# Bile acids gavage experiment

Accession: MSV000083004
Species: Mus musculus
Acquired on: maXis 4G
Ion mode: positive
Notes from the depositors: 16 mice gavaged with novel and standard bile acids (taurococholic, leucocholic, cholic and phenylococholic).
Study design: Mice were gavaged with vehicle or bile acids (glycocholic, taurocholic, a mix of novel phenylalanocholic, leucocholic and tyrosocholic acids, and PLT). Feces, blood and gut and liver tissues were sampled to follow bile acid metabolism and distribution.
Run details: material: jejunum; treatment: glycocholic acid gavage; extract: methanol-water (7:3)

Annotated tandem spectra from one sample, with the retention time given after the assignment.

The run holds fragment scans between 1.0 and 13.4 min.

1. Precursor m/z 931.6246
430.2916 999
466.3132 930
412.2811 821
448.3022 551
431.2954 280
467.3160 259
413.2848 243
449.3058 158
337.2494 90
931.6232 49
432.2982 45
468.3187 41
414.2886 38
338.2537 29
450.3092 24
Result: The ion is C52H87N2O12+. Class: Steroids and steroid derivatives. Retention 5.0 min.
Annotated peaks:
- 337.2494 = C19H33N2O3+
- 412.2811 = C23H40O6+•
- 448.3022 = C33H38N+
- 931.6232 = precursor

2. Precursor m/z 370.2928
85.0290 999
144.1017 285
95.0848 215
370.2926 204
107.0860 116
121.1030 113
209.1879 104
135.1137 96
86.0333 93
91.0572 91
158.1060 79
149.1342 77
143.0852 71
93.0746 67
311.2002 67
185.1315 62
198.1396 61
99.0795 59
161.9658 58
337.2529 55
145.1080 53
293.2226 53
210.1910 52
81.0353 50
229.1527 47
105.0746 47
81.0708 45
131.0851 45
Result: The ion is C21H40NO4+. Retention 6.2 min.
Annotated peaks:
- 81.0708 = C6H9+
- 85.0290 = C4H5O2+
- 95.0848 = C7H11+
- 99.0795 = C6H11O+
- 107.0860 = C8H11+
- 131.0851 = C10H11+
- 143.0852 = C11H11+
- 144.1017 = C7H14NO2+
- 185.1315 = C14H17+ loss of C7H23NO4
- 370.2926 = precursor

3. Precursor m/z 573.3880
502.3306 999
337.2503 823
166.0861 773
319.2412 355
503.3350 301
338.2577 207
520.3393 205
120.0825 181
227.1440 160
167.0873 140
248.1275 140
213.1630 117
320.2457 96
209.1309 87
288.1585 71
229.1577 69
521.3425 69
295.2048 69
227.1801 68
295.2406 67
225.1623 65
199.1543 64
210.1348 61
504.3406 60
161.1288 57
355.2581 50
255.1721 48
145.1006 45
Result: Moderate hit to Phe-CA, C1C(O)C2C(CC(O)C3(C)C(C(C)CCC(=O)NC(Cc4ccccc4)C(=O)O)CCC23)C2(C)CCC(O)CC12; C33H49NO6 as [M+NH4]+. The formula is firmer than the structure. Retention 5.7 min.
Annotated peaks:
- 145.1006 = C11H13+
- 161.1288 = C7H17N2O2+
- 166.0861 = C9H12NO2+
- 213.1630 = C16H21+
- 227.1440 = C16H19O+
- 227.1801 = C17H23+
- 229.1577 = C16H21O+
- 248.1275 = C14H18NO3+
- 295.2048 = C21H27O+
- 295.2406 = C22H31+
- 319.2412 = C24H31+
- 337.2503 = C19H33N2O3+
- 355.2581 = C19H35N2O4+
- 502.3306 = C33H44NO3+ loss of H9NO3

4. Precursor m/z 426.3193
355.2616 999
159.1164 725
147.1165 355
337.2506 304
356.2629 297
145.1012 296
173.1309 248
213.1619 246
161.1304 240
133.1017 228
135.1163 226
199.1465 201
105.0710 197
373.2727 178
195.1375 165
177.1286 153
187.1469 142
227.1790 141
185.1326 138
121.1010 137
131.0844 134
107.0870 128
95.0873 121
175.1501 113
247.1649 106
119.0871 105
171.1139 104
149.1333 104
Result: The ion is C24H44NO5+. Class: Steroids and steroid derivatives. Retention 5.2 min.
Annotated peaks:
- 121.1010 = C9H13+
- 133.1017 = C10H13+
- 135.1163 = C10H15+
- 145.1012 = C11H13+
- 147.1165 = C11H15+
- 149.1333 = C11H17+
- 159.1164 = C12H15+
- 185.1326 = C14H17+
- 195.1375 = C12H19O2+
- 227.1790 = C17H23+ loss of C7H21NO5
- 355.2616 = C24H35O2+ loss of H9NO3
- 373.2727 = C24H37O3+ loss of 2 H2O + NH3

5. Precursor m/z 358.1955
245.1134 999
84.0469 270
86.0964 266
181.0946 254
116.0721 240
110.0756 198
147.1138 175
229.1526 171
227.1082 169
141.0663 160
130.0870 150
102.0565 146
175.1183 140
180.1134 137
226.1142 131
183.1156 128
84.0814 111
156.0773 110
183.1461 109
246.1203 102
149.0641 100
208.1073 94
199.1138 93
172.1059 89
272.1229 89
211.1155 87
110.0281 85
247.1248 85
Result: The ion is C16H28N3O6+. Retention 2.5 min.
Structure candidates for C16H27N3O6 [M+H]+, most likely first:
- Leu-Pro-Glu, CC(C)CC(N)C(=O)N1CCCC1C(=O)NC(CCC(=O)O)C(=O)O 0.16
- Ile-Glu-Pro, CCC(C)C(N)C(=O)NC(CCC(=O)O)C(=O)N1CCCC1C(=O)O 0.13
- Leu-Glu-Pro, CC(C)CC(N)C(=O)NC(CCC(=O)O)C(=O)N1CCCC1C(=O)O 0.11
- Ile-Pro-Glu, CCC(C)C(N)C(=O)N1CCCC1C(=O)NC(CCC(=O)O)C(=O)O 0.04
- not listed 0.56
Annotated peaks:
- 84.0814 = C5H10N+
- 86.0964 = C5H12N+
- 130.0870 = C6H12NO2+
- 141.0663 = C6H9N2O2+
- 147.1138 = C6H15N2O2+
- 156.0773 = C6H10N3O2+
- 180.1134 = C9H14N3O+ loss of C7H14O5
- 208.1073 = C10H14N3O2+ loss of C6H14O4
- 245.1134 = C10H17N2O5+ loss of C6H11NO
- 272.1229 = C11H18N3O5+ loss of C5H10O

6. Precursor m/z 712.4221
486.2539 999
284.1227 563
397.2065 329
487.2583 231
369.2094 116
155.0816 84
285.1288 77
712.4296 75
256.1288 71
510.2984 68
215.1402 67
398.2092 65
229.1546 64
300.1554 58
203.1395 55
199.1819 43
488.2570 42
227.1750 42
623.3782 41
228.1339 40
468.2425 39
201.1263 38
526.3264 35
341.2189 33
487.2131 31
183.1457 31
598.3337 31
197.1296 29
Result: Likely formula C33H57N7O10 ([M+H]+, ion C33H58N7O10+). Class: Carboxylic acids and derivatives. Retention 3.7 min.
Annotated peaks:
- 155.0816 = C7H11N2O2+
- 203.1395 = C9H19N2O3+
- 215.1402 = C10H19N2O3+
- 227.1750 = C12H23N2O2+
- 228.1339 = C10H18N3O3+
- 229.1546 = C11H21N2O3+
- 256.1288 = C11H18N3O4+
- 623.3782 = C30H51N6O8+ loss of C3H7NO2
- 712.4296 = precursor

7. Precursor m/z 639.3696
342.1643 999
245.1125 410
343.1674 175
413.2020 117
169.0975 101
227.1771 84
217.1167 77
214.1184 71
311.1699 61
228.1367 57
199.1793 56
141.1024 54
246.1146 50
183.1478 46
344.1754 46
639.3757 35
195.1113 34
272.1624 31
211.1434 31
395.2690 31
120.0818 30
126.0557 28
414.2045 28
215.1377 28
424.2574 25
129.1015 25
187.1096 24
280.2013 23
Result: Likely formula C30H50N6O9 ([M+H]+, ion C30H51N6O9+). Class: Polypeptides. Retention 3.2 min.
Annotated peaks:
- 141.1024 = C7H13N2O+
- 169.0975 = C8H13N2O2+
- 214.1184 = C9H16N3O3+
- 245.1125 = C10H17N2O5+
- 344.1754 = C22H22N3O+
- 413.2020 = C18H29N4O7+
- 639.3757 = precursor

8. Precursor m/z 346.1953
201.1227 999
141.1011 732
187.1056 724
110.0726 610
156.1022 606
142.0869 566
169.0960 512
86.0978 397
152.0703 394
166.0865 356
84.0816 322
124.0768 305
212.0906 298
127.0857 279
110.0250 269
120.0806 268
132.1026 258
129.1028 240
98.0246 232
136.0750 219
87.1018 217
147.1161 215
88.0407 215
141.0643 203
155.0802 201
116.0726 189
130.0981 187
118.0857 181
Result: The ion is C15H28N3O6+. Retention 3.0 min.
Structure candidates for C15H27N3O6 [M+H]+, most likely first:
- Leu-Asp-Val, CC(C)CC(N)C(=O)NC(CC(=O)O)C(=O)NC(C(=O)O)C(C)C 0.15
- Asp-Leu-Val, CC(C)CC(NC(=O)C(N)CC(=O)O)C(=O)NC(C(=O)O)C(C)C 0.10
- Asp-Ile-Val, CCC(C)C(NC(=O)C(N)CC(=O)O)C(=O)NC(C(=O)O)C(C)C 0.09
- Asp-Val-Leu, CC(C)CC(NC(=O)C(NC(=O)C(N)CC(=O)O)C(C)C)C(=O)O 0.08
- not listed 0.58
Annotated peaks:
- 84.0816 = C5H10N+
- 98.0246 = C4H4NO2+
- 118.0857 = C5H12NO2+
- 120.0806 = C8H10N+
- 127.0857 = C6H11N2O+
- 129.1028 = C6H13N2O+
- 130.0981 = C5H12N3O+
- 132.1026 = C6H14NO2+
- 136.0750 = C8H10NO+
- 142.0869 = C7H12NO2+
- 147.1161 = C11H15+ loss of C4H13N3O6
- 152.0703 = C8H10NO2+ loss of C7H18N2O4
- 156.1022 = C8H14NO2+ loss of C7H14N2O4
- 166.0865 = C9H12NO2+ loss of C6H16N2O4
- 201.1227 = C9H17N2O3+ loss of C6H11NO3

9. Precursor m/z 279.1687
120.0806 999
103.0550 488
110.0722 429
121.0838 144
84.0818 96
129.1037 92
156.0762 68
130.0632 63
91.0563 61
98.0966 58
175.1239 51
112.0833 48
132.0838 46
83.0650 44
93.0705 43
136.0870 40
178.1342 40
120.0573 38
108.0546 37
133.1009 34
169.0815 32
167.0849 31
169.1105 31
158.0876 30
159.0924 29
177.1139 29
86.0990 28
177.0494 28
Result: Likely formula C15H22N2O3 ([M+H]+, ion C15H23N2O3+). Class: Carboxylic acids and derivatives. Retention 3.5 min.
Structure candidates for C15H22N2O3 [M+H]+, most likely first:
- H-Phe-Leu-OH, CC(C)CC(NC(=O)C(N)Cc1ccccc1)C(=O)O 0.04
- 2-[[(2S)-2-amino-3-phenylpropanoyl]amino]hexanoic acid, CCCCC(NC(=O)C(N)Cc1ccccc1)C(=O)O 0.03
- Phenylalanylisoleucine, CCC(C)C(NC(=O)C(N)Cc1ccccc1)C(=O)O 0.03
- not listed 0.90
Annotated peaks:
- 84.0818 = C5H10N+ loss of C10H13NO3
- 93.0705 = C7H9+ loss of C8H14N2O3
- 98.0966 = C6H12N+ loss of C9H11NO3
- 103.0550 = C8H7+ loss of C7H16N2O3
- 120.0806 = C8H10N+ loss of C7H13NO3
- 175.1239 = C11H15N2+ loss of C4H8O3

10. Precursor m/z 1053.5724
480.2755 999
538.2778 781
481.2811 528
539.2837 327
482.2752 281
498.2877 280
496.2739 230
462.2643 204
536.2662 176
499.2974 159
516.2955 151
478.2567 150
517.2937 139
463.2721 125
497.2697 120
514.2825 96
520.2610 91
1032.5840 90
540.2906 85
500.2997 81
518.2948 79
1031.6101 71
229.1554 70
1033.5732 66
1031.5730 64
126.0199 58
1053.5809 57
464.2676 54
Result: Tentative composition C52H90N2NaO14S2+. Retention 4.3 min.

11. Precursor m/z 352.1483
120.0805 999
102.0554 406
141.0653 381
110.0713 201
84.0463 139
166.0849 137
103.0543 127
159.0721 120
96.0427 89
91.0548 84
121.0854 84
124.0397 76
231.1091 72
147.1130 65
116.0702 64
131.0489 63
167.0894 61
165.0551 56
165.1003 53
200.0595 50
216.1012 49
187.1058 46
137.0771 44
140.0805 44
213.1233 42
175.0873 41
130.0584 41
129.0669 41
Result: Likely formula C16H21N3O6 ([M+H]+, ion C16H22N3O6+). Retention 2.7 min.
Structure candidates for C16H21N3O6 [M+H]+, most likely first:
- Gly-Glu-Phe, NCC(=O)NC(CCC(=O)O)C(=O)NC(Cc1ccccc1)C(=O)O 0.30
- Glu-Gly-Phe, NC(CCC(=O)O)C(=O)NCC(=O)NC(Cc1ccccc1)C(=O)O 0.07
- not listed 0.63
Annotated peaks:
- 91.0548 = C7H7+
- 102.0554 = C4H8NO2+
- 103.0543 = C8H7+
- 110.0713 = C5H8N3+
- 116.0702 = C5H10NO2+
- 120.0805 = C8H10N+
- 124.0397 = C6H6NO2+
- 129.0669 = C5H9N2O2+
- 131.0489 = C9H7O+
- 141.0653 = C6H9N2O2+
- 147.1130 = C6H15N2O2+
- 165.0551 = C9H9O3+ loss of C7H13N3O3
- 175.0873 = C10H11N2O+ loss of C6H11NO5
- 213.1233 = C10H17N2O3+ loss of C6H5NO3
- 216.1012 = C13H14NO2+ loss of C3H8N2O4

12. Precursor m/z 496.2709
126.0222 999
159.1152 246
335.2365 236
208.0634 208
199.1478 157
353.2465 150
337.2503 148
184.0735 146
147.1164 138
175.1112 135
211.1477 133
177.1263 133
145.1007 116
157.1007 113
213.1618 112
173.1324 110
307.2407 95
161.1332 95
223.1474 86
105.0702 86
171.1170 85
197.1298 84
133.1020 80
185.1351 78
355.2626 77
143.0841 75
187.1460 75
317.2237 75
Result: The ion is C26H42NO6S+. Class: Steroids and steroid derivatives. Retention 4.3 min.
Annotated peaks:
- 105.0702 = C8H9+
- 126.0222 = C2H8NO3S+
- 133.1020 = C10H13+
- 145.1007 = C11H13+
- 147.1164 = C11H15+
- 157.1007 = C12H13+
- 161.1332 = C12H17+
- 171.1170 = C13H15+
- 173.1324 = C13H17+
- 175.1112 = C12H15O+
- 184.0735 = C9H12O4+•
- 185.1351 = C11H21S+
- 199.1478 = C15H19+
- 208.0634 = C7H14NO4S+
- 211.1477 = C16H19+
- 223.1474 = C17H19+
- 307.2407 = C23H31+ loss of C3H11NO6S
- 335.2365 = C24H31O+ loss of C2H11NO5S
- 353.2465 = C24H33O2+ loss of C2H9NO4S
- 355.2626 = C24H35O2+ loss of C2H7NO4S

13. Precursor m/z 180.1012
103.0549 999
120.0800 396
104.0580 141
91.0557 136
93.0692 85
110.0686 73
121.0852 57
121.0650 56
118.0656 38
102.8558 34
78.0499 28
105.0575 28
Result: Likely formula C10H13NO2 ([M+H]+, ion C10H14NO2+). Retention 2.6 min.
Structure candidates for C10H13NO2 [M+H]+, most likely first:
- Methyl l-phenylalaninate, COC(=O)C(N)Cc1ccccc1 0.23
- N-(2-hydroxy-2-phenylethyl)acetamide, CC(=O)NCC(O)c1ccccc1 0.03
- not listed 0.74
Annotated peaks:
- 93.0692 = C7H9+ loss of C3H5NO2
- 103.0549 = C8H7+ loss of C2H7NO2
- 120.0800 = C8H10N+ loss of C2H4O2
- 121.0650 = C8H9O+ loss of C2H5NO

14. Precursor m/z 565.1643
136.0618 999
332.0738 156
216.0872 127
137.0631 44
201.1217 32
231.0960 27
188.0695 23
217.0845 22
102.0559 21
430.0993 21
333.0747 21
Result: Likely formula C20H25N10O8P ([M+H]+, ion C20H26N10O8P+). Class: Purine nucleotides. Retention 2.4 min.
Structure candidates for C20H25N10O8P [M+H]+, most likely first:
- dApdA, Nc1ncnc2c1ncn2C1CC(O)C(COP(=O)(O)OC2CC(n3cnc4c(N)ncnc43)OC2CO)O1 0.26
- Nc1ncnc2c1ncn2C1CC(O)C(COP(=O)(O)OCC2OC(n3cnc4c(N)ncnc43)CC2O)O1 0.19
- not listed 0.55
Annotated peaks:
- 136.0618 = C5H6N5+

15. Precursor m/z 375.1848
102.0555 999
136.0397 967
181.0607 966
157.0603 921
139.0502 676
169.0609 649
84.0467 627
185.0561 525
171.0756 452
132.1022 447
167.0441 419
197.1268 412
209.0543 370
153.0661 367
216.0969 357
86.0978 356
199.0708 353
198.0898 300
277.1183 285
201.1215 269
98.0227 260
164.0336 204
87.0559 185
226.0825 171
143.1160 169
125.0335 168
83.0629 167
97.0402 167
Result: Likely formula C15H26N4O7 ([M+H]+, ion C15H27N4O7+). Retention 2.1 min.
Structure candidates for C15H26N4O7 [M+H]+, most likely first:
- Asn-Glu-Leu, CC(C)CC(NC(=O)C(CCC(=O)O)NC(=O)C(N)CC(N)=O)C(=O)O 0.13
- Asn-Glu-Ile, CCC(C)C(NC(=O)C(CCC(=O)O)NC(=O)C(N)CC(N)=O)C(=O)O 0.09
- not listed 0.78
Annotated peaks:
- 87.0559 = C3H7N2O+
- 97.0402 = C4H5N2O+
- 102.0555 = C4H8NO2+
- 132.1022 = C6H14NO2+
- 136.0397 = C7H6NO2+
- 139.0502 = C6H7N2O2+
- 153.0661 = C7H9N2O2+
- 157.0603 = C6H9N2O3+
- 164.0336 = C8H6NO3+
- 169.0609 = C7H9N2O3+
- 171.0756 = C7H11N2O3+
- 181.0607 = C8H9N2O3+ loss of C7H18N2O4
- 185.0561 = C7H9N2O4+ loss of C8H18N2O3
- 199.0708 = C8H11N2O4+ loss of C7H16N2O3
- 216.0969 = C8H14N3O4+ loss of C7H13NO3
- 226.0825 = C9H12N3O4+ loss of C6H15NO3
- 277.1183 = C14H17N2O4+ loss of CH10N2O3

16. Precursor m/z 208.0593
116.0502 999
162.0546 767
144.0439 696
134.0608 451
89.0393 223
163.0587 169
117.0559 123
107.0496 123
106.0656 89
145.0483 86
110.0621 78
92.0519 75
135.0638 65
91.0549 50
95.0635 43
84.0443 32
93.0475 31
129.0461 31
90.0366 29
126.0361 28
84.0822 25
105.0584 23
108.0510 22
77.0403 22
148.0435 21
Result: Likely formula C10H9NO4 ([M+H]+, ion C10H10NO4+). Class: Indoles and derivatives. Retention 2.8 min.
Structure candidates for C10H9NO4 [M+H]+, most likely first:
- 2-(7-hydroxy-2-oxo-1,3-dihydroindol-3-yl)acetic acid, O=C(O)CC1C(=O)Nc2c(O)cccc21 0.14
- 2-(6-hydroxy-2-oxo-1,3-dihydroindol-3-yl)acetic acid, O=C(O)CC1C(=O)Nc2cc(O)ccc21 0.05
- 2-(5-hydroxy-2-oxo-1,3-dihydroindol-3-yl)acetic acid, O=C(O)CC1C(=O)Nc2ccc(O)cc21 (in silico) 0.03
- not listed 0.78
Annotated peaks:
- 89.0393 = C7H5+ loss of C3H5NO4
- 91.0549 = C7H7+ loss of C3H3NO4
- 106.0656 = C7H8N+ loss of C3H2O4
- 107.0496 = C7H7O+ loss of C3H3NO3
- 116.0502 = C8H6N+ loss of C2H4O4
- 134.0608 = C8H8NO+ loss of C2H2O3
- 144.0439 = C9H6NO+ loss of CH2O2 + H2O
- 162.0546 = C9H8NO2+ loss of CH2O2
